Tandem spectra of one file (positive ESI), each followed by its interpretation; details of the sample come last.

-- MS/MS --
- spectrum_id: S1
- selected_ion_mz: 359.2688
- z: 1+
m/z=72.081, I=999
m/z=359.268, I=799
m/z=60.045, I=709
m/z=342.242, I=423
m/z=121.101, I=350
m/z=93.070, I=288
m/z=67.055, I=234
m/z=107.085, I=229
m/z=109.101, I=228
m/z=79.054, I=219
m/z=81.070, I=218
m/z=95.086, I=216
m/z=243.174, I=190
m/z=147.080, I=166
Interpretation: Best ion formula, uncertain: C22H35N2O2+. Confidence 0.54. It comes off at 222 s.
Peak assignments: 359.268 precursor | 342.242 C22H32NO2+ | 243.174 C17H23O+ | 147.080 C10H11O+ | 121.101 C9H13+ | 109.101 C8H13+ | 107.085 C8H11+ | 95.086 C7H11+ | 93.070 C7H9+ | 81.070 C6H9+ | 79.054 C6H7+ | 72.081 C4H10N+ | 67.055 C5H7+ | 60.045 C2H6NO+

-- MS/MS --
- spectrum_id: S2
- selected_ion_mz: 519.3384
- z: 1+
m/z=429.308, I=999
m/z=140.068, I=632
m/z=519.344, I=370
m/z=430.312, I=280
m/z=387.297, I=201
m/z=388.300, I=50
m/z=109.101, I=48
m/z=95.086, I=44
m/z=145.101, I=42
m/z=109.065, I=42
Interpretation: Not annotated. It comes off at 252 s.

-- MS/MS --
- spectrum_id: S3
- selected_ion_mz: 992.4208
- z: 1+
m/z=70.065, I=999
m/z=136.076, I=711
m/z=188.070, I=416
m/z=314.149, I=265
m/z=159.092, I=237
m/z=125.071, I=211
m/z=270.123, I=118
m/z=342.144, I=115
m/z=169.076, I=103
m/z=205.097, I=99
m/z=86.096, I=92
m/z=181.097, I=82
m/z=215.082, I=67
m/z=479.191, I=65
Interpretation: Legumenin, CC(C)C1NC(=O)C2NC(=O)C(Cc3ccc(O)cc3)NC(=O)C3CCCN3C(=O)C3CC(Oc4ccc(cc4)CC(NC1=O)C(=O)NC(C(C)O)C(=O)NC(C(=O)O)Cc1cn2c2ccccc12)C(=O)N3 or a close isomer (C50H57N9O13, [M+H]+). Confidence 0.91. It comes off at 189 s.
Peak assignments: 270.123 C15H16N3O2+ | 215.082 C12H11N2O2+ | 205.097 C11H13N2O2+ | 188.070 C11H10NO2+ | 181.097 C9H13N2O2+ | 169.076 C11H9N2+ | 159.092 C10H11N2+ | 136.076 C8H10NO+ | 125.071 C6H9N2O+ | 86.096 C5H12N+ | 70.065 C4H8N+
Possible structures for C50H57N9O13 [M+H]+ (probability): 0.39 Legumenin, CC(C)C1NC(=O)C2NC(=O)C(Cc3ccc(O)cc3)NC(=O)C3CCCN3C(=O)C3CC(Oc4ccc(cc4)CC(NC1=O)C(=O)NC(C(C)O)C(=O)NC(C(=O)O)Cc1cn2c2ccccc12)C(=O)N3 | 0.61 none of these

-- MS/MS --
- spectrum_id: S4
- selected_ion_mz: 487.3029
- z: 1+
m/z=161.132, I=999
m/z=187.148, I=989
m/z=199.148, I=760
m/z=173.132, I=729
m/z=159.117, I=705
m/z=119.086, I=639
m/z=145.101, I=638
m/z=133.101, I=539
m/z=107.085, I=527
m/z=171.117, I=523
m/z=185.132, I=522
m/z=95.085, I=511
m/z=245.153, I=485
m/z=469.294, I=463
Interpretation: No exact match. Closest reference: ilexgeninA, CC1CCC2(C(=O)O)CCC3(C)C(=CCC4C5(C)CCC(O)C(C)(C(=O)O)C5CCC43C)C2C1(C)O ([M+H]+ 503.3367), shifted by -16.0313 (-CH4). (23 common, 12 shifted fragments) Likely C29H42O6, observed as [M+H]+. The link is tentative. It comes off at 247 s.
Peak assignments: 469.294 C29H41O5+ | 199.148 C15H19+ | 187.148 C14H19+ | 185.132 C14H17+ | 173.132 C13H17+ | 171.117 C13H15+ | 161.132 C12H17+ | 159.117 C12H15+ | 145.101 C11H13+ | 133.101 C10H13+ | 119.086 C9H11+ | 107.085 C8H11+ | 95.085 C7H11+

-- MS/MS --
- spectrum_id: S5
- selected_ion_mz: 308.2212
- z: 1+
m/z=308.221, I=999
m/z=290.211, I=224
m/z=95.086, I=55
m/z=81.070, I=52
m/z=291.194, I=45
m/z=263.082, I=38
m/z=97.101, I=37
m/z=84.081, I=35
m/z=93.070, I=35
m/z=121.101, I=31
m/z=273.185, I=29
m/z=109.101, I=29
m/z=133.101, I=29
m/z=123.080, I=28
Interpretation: Composition C18H30NO3+; not identified further. Confidence 0.99. It comes off at 202 s.
Peak assignments: 308.221 precursor | 291.194 C18H27O3+ | 290.211 C18H28NO2+ | 273.185 C18H25O2+ | 133.101 C10H13+ | 123.080 C8H11O+ | 121.101 C9H13+ | 109.101 C8H13+ | 97.101 C7H13+ | 95.086 C7H11+ | 93.070 C7H9+ | 81.070 C6H9+

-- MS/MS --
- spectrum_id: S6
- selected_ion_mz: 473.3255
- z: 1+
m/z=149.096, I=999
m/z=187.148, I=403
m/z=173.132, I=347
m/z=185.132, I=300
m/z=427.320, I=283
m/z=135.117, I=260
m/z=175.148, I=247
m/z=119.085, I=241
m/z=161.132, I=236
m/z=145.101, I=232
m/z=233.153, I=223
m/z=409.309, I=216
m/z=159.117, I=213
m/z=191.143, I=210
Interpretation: Level 3: related to the [M+H]+ ion of Platanic acid, CC(=O)C1CCC2(C(=O)O)CCC3(C)C(CCC4C5(C)CCC(O)C(C)(C)C5CCC43C)C12, with +O -H2 (+13.9793 Da). 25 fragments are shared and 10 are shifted. Formula C29H44O5, [M+H]+. The scaffold is a hypothesis. It comes off at 255 s.
Peak assignments: 427.320 C28H43O3+ | 409.309 C28H41O2+ | 233.153 C15H21O2+ | 191.143 C13H19O+ | 187.148 C14H19+ | 185.132 C14H17+ | 175.148 C13H19+ | 173.132 C13H17+ | 161.132 C12H17+ | 159.117 C12H15+ | 149.096 C10H13O+ | 145.101 C11H13+ | 135.117 C10H15+ | 119.085 C9H11+

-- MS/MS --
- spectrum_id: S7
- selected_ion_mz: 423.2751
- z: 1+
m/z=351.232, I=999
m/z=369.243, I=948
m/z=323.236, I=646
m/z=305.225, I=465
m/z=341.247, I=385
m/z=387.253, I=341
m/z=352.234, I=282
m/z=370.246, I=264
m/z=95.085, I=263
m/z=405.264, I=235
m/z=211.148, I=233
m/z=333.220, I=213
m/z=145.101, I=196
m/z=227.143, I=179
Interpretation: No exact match. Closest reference: 3a-7,12-diketo-cholanic-acid, CC(CCC(=O)O)C1CCC2C3C(=O)CC4CC(O)CCC4(C)C3CC(=O)C12C ([M+H]+ 405.2636), shifted by +18.0106 (+H2O). 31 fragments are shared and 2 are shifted. Ion formula C24H39O6+. Probably water added: a hydrated form, or a less dehydrated ion of the same compound; the site is not known. The scaffold is a hypothesis. It comes off at 194 s.
Peak assignments: 405.264 C24H37O5+ | 387.253 C24H35O4+ | 369.243 C24H33O3+ | 351.232 C24H31O2+ | 341.247 C23H33O2+ | 323.236 C23H31O+ | 305.225 C23H29+ | 227.143 C16H19O+ | 211.148 C16H19+ | 145.101 C11H13+ | 95.085 C7H11+

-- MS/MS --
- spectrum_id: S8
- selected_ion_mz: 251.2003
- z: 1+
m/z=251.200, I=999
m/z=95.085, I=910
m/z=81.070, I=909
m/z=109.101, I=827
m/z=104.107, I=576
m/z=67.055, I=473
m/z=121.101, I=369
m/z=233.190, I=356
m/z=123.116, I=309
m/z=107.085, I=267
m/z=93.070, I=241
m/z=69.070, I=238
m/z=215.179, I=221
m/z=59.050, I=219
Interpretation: Composition C16H27O2+; not identified further. Confidence 1.00. It comes off at 243 s.
Peak assignments: 251.200 precursor | 233.190 C16H25O+ | 215.179 C16H23+ | 123.116 C9H15+ | 121.101 C9H13+ | 109.101 C8H13+ | 107.085 C8H11+ | 95.085 C7H11+ | 93.070 C7H9+ | 81.070 C6H9+ | 69.070 C5H9+ | 67.055 C5H7+ | 59.050 C3H7O+

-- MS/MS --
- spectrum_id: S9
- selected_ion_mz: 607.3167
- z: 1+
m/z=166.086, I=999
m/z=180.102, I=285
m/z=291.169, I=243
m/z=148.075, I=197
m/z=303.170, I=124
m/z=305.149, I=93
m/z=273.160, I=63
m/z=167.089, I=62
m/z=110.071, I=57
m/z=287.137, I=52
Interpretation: Unassigned. It comes off at 229 s.

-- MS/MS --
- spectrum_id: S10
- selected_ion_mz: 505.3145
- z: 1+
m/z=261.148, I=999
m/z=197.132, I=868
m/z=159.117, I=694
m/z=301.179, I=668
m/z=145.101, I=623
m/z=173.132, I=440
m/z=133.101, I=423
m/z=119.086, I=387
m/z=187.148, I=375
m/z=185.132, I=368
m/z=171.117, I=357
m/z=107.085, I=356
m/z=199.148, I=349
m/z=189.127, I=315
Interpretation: Ion C29H45O7+, likely [M+H]+ of C29H44O7; structure open. Confidence 0.71. It comes off at 209 s.
Peak assignments: 301.179 C19H25O3+ | 261.148 C16H21O3+ | 199.148 C15H19+ | 197.132 C15H17+ | 189.127 C13H17O+ | 187.148 C14H19+ | 185.132 C14H17+ | 173.132 C13H17+ | 171.117 C13H15+ | 159.117 C12H15+ | 145.101 C11H13+ | 133.101 C10H13+ | 119.086 C9H11+ | 107.085 C8H11+
Possible structures for C29H44O7 [M+H]+ (probability): 0.05 COC(=O)CCC(C)C1CCC2C3C(OC(C)=O)CC4CC(OC(C)=O)CCC4(C)C3CC(=O)C12C | 0.04 COC(=O)CCC(C)C1CCC2C3C(OC(C)=O)CC4C(OC(C)=O)C(=O)CCC4(C)C3CCC12C | 0.04 COC(=O)CCC(C)C1CCC2C3CCC4CC(OC(C)=O)CCC4(C)C3C(=O)C(OC(C)=O)C12C | 0.87 none of these

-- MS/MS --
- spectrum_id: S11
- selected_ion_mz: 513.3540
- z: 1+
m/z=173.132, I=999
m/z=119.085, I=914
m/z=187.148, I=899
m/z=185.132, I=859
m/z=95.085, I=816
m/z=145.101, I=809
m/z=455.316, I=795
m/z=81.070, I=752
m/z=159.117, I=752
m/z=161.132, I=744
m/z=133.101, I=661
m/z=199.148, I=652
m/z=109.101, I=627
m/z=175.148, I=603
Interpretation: Unknown. It comes off at 262 s.

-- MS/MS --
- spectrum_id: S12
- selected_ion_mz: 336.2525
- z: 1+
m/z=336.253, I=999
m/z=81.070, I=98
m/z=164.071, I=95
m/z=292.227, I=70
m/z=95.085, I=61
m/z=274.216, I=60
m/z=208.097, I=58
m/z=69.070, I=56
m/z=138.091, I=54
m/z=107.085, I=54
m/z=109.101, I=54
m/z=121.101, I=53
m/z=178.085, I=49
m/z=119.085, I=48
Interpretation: Composition C20H34NO3+; not identified further. Confidence 1.00. It comes off at 205 s.
Peak assignments: 336.253 precursor | 292.227 C18H30NO2+ | 274.216 C18H28NO+ | 208.097 C11H14NO3+ | 178.085 C10H12NO2+ | 164.071 C9H10NO2+ | 121.101 C9H13+ | 119.085 C9H11+ | 109.101 C8H13+ | 107.085 C8H11+ | 95.085 C7H11+ | 81.070 C6H9+ | 69.070 C5H9+

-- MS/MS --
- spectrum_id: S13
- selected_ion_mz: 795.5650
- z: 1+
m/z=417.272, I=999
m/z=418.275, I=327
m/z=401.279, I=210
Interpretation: No annotation. It comes off at 231 s.

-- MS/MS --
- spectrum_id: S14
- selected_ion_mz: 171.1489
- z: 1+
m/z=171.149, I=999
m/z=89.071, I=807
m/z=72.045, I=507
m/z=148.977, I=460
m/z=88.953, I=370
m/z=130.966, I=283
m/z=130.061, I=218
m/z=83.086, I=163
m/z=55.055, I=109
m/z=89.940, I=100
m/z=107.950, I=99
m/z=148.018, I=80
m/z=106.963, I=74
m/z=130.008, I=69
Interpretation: Composition C9H19N2O+; not identified further. Confidence 0.96. It comes off at 212 s.
Peak assignments: 171.149 precursor | 89.071 C3H9N2O+ | 83.086 C6H11+ | 72.045 C3H6NO+ | 55.055 C4H7+
Possible structures for C9H18N2O [M+H]+ (probability): 0.37 3-Cyclohexyl-1,1-dimethylurea, CN(C)C(=O)NC1CCCCC1 | 0.63 none of these

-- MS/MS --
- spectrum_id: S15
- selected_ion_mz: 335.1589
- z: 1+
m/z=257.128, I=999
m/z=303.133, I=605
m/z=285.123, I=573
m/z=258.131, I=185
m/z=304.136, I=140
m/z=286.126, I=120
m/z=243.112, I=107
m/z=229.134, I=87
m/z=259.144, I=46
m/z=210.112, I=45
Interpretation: Ion C17H23N2O5+, likely [M+H]+ of C17H22N2O5; structure open. Confidence 0.99. It comes off at 181 s.
Peak assignments: 303.133 C16H19N2O4+ | 285.123 C16H17N2O3+ | 259.144 C15H19N2O2+ | 257.128 C15H17N2O2+ | 243.112 C14H15N2O2+ | 229.134 C14H17N2O+ | 210.112 C11H16NO3+

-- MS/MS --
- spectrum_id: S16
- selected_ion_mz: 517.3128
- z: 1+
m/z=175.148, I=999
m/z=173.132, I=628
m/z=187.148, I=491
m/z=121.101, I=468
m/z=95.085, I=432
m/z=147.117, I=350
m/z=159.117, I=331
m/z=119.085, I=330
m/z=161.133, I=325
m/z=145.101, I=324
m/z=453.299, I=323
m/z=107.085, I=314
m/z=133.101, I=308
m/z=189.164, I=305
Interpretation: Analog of ilexgeninA (CC1CCC2(C(=O)O)CCC3(C)C(=CCC4C5(C)CCC(O)C(C)(C(=O)O)C5CCC43C)C2C1(C)O); mass difference +13.9793, +O -H2. 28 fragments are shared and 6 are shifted. Ion C30H45O7+, neutral C30H44O7. Likely change: CH2 oxidized to a carbonyl. The link is tentative. It comes off at 261 s.
Peak assignments: 453.299 C29H41O4+ | 189.164 C14H21+ | 187.148 C14H19+ | 175.148 C13H19+ | 173.132 C13H17+ | 161.133 C12H17+ | 159.117 C12H15+ | 147.117 C11H15+ | 145.101 C11H13+ | 133.101 C10H13+ | 121.101 C9H13+ | 119.085 C9H11+ | 107.085 C8H11+ | 95.085 C7H11+

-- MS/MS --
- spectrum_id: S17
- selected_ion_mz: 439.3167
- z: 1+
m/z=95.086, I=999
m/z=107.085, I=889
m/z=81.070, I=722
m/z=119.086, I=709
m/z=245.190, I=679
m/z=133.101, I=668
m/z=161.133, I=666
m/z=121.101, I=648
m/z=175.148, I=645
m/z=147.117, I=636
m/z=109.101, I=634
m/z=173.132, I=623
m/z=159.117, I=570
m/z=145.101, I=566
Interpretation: Composition C29H43O3+; not identified further. Confidence 1.00. It comes off at 242 s.
Peak assignments: 245.190 C17H25O+ | 175.148 C13H19+ | 173.132 C13H17+ | 161.133 C12H17+ | 159.117 C12H15+ | 147.117 C11H15+ | 145.101 C11H13+ | 133.101 C10H13+ | 121.101 C9H13+ | 119.086 C9H11+ | 109.101 C8H13+ | 107.085 C8H11+ | 95.086 C7H11+ | 81.070 C6H9+

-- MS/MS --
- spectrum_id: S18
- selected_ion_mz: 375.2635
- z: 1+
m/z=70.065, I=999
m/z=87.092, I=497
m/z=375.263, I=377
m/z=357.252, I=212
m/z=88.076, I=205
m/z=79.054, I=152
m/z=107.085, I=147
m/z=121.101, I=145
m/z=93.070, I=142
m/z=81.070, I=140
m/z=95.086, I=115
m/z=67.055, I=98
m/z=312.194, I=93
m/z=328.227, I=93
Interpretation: Composition C22H35N2O3+; not identified further. Confidence 0.99. It comes off at 216 s.
Peak assignments: 375.263 precursor | 357.252 C22H33N2O2+ | 328.227 C21H30NO2+ | 312.194 C20H26NO2+ | 121.101 C9H13+ | 107.085 C8H11+ | 95.086 C7H11+ | 93.070 C7H9+ | 88.076 C4H10NO+ | 87.092 C4H11N2+ | 81.070 C6H9+ | 79.054 C6H7+ | 70.065 C4H8N+ | 67.055 C5H7+

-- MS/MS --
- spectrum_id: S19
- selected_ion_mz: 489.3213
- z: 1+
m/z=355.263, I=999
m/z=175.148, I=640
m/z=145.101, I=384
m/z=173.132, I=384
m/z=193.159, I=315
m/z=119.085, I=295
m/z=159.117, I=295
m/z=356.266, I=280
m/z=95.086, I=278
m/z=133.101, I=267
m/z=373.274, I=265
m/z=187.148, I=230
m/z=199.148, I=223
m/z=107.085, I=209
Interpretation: Composition C29H45O6+; not identified further. Confidence 0.96. It comes off at 221 s.
Peak assignments: 373.274 C24H37O3+ | 355.263 C24H35O2+ | 199.148 C15H19+ | 193.159 C13H21O+ | 187.148 C14H19+ | 175.148 C13H19+ | 173.132 C13H17+ | 159.117 C12H15+ | 145.101 C11H13+ | 133.101 C10H13+ | 119.085 C9H11+ | 107.085 C8H11+ | 95.086 C7H11+
Possible structures for C29H44O6 [M+H]+ (probability): 0.21 CC1(C)CCC2(C(=O)O)CCC3=C(CCC4C3(C)CCC3C4(C)CC(O)C(O)C3(C)C(=O)O)C2C1 | 0.79 none of these

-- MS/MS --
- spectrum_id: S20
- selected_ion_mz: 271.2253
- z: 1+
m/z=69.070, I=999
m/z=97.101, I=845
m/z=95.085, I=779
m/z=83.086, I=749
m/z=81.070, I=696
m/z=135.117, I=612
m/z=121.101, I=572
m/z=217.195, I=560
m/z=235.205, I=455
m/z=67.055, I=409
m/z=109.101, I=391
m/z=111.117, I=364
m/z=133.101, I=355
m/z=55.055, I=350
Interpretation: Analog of 16-hydroxypalmitic acid (O=C(O)CCCCCCCCCCCCCCCO); mass difference -2.0157, -H2. 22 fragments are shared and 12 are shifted. Ion C16H31O3+, neutral C16H30O3. Probably two fewer hydrogens (one more ring or double bond); the site is not known. The scaffold is a hypothesis. It comes off at 235 s.
Peak assignments: 235.205 C16H27O+ | 217.195 C16H25+ | 135.117 C10H15+ | 133.101 C10H13+ | 121.101 C9H13+ | 111.117 C8H15+ | 109.101 C8H13+ | 97.101 C7H13+ | 95.085 C7H11+ | 83.086 C6H11+ | 81.070 C6H9+ | 69.070 C5H9+ | 67.055 C5H7+ | 55.055 C4H7+

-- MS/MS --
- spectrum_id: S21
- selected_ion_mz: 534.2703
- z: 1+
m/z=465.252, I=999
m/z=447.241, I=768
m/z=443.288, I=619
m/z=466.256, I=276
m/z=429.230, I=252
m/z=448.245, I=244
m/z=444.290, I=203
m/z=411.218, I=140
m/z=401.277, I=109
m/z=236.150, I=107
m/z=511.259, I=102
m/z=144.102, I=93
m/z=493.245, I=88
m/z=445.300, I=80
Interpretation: Not annotated. It comes off at 235 s.

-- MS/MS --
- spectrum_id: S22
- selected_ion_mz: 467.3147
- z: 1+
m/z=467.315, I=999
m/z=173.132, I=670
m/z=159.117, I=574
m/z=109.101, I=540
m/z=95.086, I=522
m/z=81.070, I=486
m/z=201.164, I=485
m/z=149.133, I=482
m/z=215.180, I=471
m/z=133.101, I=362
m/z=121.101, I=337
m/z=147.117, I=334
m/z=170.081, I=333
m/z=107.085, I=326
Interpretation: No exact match. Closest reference: 3-O-acetyl-11-hydroxy-beta-boswellic acid, CC(=O)OC1CCC2(C)C(CCC3(C)C2C(O)C=C2C4C(C)C(C)CCC4(C)CCC23C)C1(C)C(=O)O ([M+H-H2O]+ 497.3625), shifted by -30.0470 (-C2H6). 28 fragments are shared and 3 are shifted. Ion formula C30H43O4+. The formula is firmer than the structure. It comes off at 237 s.
Peak assignments: 467.315 precursor | 215.180 C16H23+ | 201.164 C15H21+ | 173.132 C13H17+ | 159.117 C12H15+ | 149.133 C11H17+ | 147.117 C11H15+ | 133.101 C10H13+ | 121.101 C9H13+ | 109.101 C8H13+ | 107.085 C8H11+ | 95.086 C7H11+ | 81.070 C6H9+

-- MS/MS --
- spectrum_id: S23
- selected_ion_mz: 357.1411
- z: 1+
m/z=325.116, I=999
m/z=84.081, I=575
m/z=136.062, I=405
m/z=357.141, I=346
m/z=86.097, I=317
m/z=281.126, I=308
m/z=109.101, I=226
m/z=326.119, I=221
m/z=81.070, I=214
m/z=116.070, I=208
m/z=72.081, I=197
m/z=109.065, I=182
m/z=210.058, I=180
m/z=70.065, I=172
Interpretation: Ion C17H22N2NaO5+, likely [M+Na]+ of C17H22N2O5; structure open. This ion alone may not settle the call. Confidence 0.92. It comes off at 182 s.
Peak assignments: 357.141 precursor | 325.116 C16H18N2NaO4+ | 281.126 C15H18N2NaO2+ | 116.070 C5H10NO2+ | 109.101 C8H13+ | 109.065 C7H9O+ | 86.097 C5H12N+ | 84.081 C5H10N+ | 81.070 C6H9+ | 72.081 C4H10N+ | 70.065 C4H8N+

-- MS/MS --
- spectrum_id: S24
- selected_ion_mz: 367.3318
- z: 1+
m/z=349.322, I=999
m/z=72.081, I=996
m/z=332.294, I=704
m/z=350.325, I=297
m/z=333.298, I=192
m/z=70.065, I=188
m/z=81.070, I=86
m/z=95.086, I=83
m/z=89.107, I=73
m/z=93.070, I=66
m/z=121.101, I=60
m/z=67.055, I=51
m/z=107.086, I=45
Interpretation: Composition C22H43N2O2+; not identified further. Confidence 0.99. It comes off at 251 s.
Peak assignments: 349.322 C22H41N2O+ | 332.294 C22H38NO+ | 121.101 C9H13+ | 107.086 C8H11+ | 95.086 C7H11+ | 93.070 C7H9+ | 89.107 C4H13N2+ | 81.070 C6H9+ | 72.081 C4H10N+ | 70.065 C4H8N+ | 67.055 C5H7+

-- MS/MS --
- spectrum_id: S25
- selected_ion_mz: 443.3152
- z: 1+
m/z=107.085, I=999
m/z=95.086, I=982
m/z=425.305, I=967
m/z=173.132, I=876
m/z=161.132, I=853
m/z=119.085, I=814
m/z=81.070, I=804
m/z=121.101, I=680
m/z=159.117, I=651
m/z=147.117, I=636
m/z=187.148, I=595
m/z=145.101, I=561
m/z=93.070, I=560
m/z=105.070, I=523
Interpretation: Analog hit: 9-acetyl-17-hydroxy-10,14-dimethyl-20-oxahexacyclo[11.9.0.0<2,10>.0<4,9>.0<14, 19>.0<19,21>]docosane | CC(=O)C12CCCCC1CC1C3CC4OC45CC(O)CCC5(C)C3CCC12C | [M+H]+ | delta +56.0262 | +C3H4O. 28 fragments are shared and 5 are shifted. Likely C28H42O4, observed as [M+H]+. The scaffold is a hypothesis. It comes off at 234 s.
Peak assignments: 425.305 C28H41O3+ | 187.148 C14H19+ | 173.132 C13H17+ | 161.132 C12H17+ | 159.117 C12H15+ | 147.117 C11H15+ | 145.101 C11H13+ | 121.101 C9H13+ | 119.085 C9H11+ | 107.085 C8H11+ | 105.070 C8H9+ | 95.086 C7H11+ | 93.070 C7H9+ | 81.070 C6H9+

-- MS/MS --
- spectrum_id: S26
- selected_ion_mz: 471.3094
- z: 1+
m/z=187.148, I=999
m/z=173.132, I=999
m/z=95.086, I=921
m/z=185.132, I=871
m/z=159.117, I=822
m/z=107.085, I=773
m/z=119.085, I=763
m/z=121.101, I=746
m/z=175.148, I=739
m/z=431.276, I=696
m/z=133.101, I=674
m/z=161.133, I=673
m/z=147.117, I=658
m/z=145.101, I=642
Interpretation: No annotation. It comes off at 245 s.

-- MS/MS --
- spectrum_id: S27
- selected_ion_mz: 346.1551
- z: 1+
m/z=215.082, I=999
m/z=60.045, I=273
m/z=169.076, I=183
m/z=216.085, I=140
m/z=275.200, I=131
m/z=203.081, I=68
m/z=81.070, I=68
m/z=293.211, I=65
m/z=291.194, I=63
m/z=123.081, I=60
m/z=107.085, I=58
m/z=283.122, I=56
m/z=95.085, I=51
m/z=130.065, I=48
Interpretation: Ion C21H20N3O2+, likely [M+H]+ of C21H19N3O2; structure open. Confidence 0.97. It comes off at 188 s.
Peak assignments: 283.122 C20H15N2+ | 215.082 C12H11N2O2+ | 203.081 C11H11N2O2+ | 169.076 C11H9N2+ | 130.065 C9H8N+ | 123.081 C8H11O+ | 107.085 C8H11+ | 95.085 C7H11+ | 81.070 C6H9+ | 60.045 C2H6NO+
Possible structures for C21H19N3O2 [M+H]+ (probability): 0.48 O=C(O)C1Cc2c([nH]c3ccccc23)C(Cc2c[nH]c3ccccc23)N1 | 0.07 O=C(O)C1Cc2c([nH]c3ccccc23)C(Cc2cc3ccccc3[nH]2)N1 | 0.03 O=C1NC(Cc2c[nH]c3ccccc23)C(=O)N2Cc3ccccc3CC12 | 0.42 none of these

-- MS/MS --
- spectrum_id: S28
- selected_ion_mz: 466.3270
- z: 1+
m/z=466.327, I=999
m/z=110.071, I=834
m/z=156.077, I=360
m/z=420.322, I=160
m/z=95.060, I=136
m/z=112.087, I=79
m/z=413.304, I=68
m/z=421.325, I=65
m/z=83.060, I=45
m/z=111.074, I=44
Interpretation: Composition C25H44N3O5+; not identified further. Confidence 0.99. It comes off at 230 s.
Peak assignments: 466.327 precursor | 420.322 C24H42N3O3+ | 156.077 C6H10N3O2+ | 112.087 C5H10N3+ | 110.071 C5H8N3+ | 95.060 C5H7N2+ | 83.060 C4H7N2+

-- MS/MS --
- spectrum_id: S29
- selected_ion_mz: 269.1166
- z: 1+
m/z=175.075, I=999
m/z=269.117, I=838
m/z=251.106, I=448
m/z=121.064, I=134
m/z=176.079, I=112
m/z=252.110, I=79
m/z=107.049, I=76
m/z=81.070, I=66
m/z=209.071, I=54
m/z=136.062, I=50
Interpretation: Composition C17H17O3+; not identified further. Confidence 1.00. It comes off at 211 s.
Peak assignments: 269.117 precursor | 251.106 C17H15O2+ | 175.075 C11H11O2+ | 121.064 C8H9O+ | 107.049 C7H7O+ | 81.070 C6H9+

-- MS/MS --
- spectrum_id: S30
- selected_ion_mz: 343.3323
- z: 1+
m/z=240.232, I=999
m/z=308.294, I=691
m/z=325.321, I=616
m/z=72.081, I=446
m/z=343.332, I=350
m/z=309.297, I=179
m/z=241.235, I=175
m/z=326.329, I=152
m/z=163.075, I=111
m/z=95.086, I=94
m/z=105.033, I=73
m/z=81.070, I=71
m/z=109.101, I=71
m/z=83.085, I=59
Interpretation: Ion C20H43N2O2+, likely [M+H]+ of C20H42N2O2; structure open. Confidence 0.97. It comes off at 254 s.
Peak assignments: 343.332 precursor | 325.321 C20H41N2O+ | 308.294 C20H38NO+ | 240.232 C15H30NO+ | 109.101 C8H13+ | 95.086 C7H11+ | 83.085 C6H11+ | 81.070 C6H9+ | 72.081 C4H10N+
Possible structures for C20H42N2O2 [M+H]+ (probability): 0.04 CCCCCCCC(O)CCCCCCCC(=O)NCCCCN (in silico) | 0.03 CCCCCCCCC(O)CCCCCCC(=O)NCCCCN (in silico) | 0.03 CCCCCCCCCC(O)CCCCCC(=O)NCCCCN (in silico) | 0.03 NCCCCNC(=O)CCCCCCCCCCCCCCCO (in silico) | 0.87 none of these

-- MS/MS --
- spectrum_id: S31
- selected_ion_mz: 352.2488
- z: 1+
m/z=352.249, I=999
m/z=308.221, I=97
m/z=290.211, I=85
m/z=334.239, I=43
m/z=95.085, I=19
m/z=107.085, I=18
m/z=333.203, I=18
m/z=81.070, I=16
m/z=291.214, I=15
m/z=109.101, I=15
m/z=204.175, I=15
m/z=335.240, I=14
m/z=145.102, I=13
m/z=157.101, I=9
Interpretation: Best ion formula, uncertain: C20H34NO4+. Confidence 0.59. It comes off at 200 s.
Peak assignments: 352.249 precursor | 334.239 C20H32NO3+ | 308.221 C18H30NO3+ | 290.211 C18H28NO2+ | 204.175 C14H22N+ | 157.101 C12H13+ | 145.102 C11H13+ | 109.101 C8H13+ | 107.085 C8H11+ | 95.085 C7H11+ | 81.070 C6H9+

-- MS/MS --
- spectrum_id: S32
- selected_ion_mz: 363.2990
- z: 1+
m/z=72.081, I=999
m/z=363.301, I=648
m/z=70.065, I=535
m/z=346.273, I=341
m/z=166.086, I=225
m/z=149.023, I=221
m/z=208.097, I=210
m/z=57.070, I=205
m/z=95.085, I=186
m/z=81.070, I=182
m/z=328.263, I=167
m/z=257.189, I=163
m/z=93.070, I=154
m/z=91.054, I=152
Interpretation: Best ion formula, uncertain: C22H39N2O2+. Confidence 0.76. It comes off at 246 s.
Peak assignments: 363.301 precursor | 346.273 C22H36NO2+ | 328.263 C22H34NO+ | 166.086 C9H12NO2+ | 95.085 C7H11+ | 93.070 C7H9+ | 91.054 C7H7+ | 81.070 C6H9+ | 72.081 C4H10N+ | 70.065 C4H8N+ | 57.070 C4H9+

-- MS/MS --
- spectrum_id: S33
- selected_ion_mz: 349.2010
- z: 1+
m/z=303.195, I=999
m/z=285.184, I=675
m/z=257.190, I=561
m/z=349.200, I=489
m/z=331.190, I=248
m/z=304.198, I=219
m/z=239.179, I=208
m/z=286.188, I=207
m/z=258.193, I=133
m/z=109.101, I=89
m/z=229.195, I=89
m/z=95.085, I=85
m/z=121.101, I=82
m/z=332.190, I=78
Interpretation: Composition C20H29O5+; not identified further. Confidence 1.00. It comes off at 199 s.
Peak assignments: 349.200 precursor | 331.190 C20H27O4+ | 303.195 C19H27O3+ | 285.184 C19H25O2+ | 257.190 C18H25O+ | 239.179 C18H23+ | 229.195 C17H25+ | 121.101 C9H13+ | 109.101 C8H13+ | 95.085 C7H11+

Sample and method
Species: Mus musculus
Mass spectrometer: Q Exactive
Preparation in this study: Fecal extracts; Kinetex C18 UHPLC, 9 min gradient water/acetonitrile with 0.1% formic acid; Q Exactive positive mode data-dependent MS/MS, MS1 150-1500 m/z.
Material: feces
Strain: C57BL/6N
Method: C18 UHPLC, Q Exactive, positive mode
Study: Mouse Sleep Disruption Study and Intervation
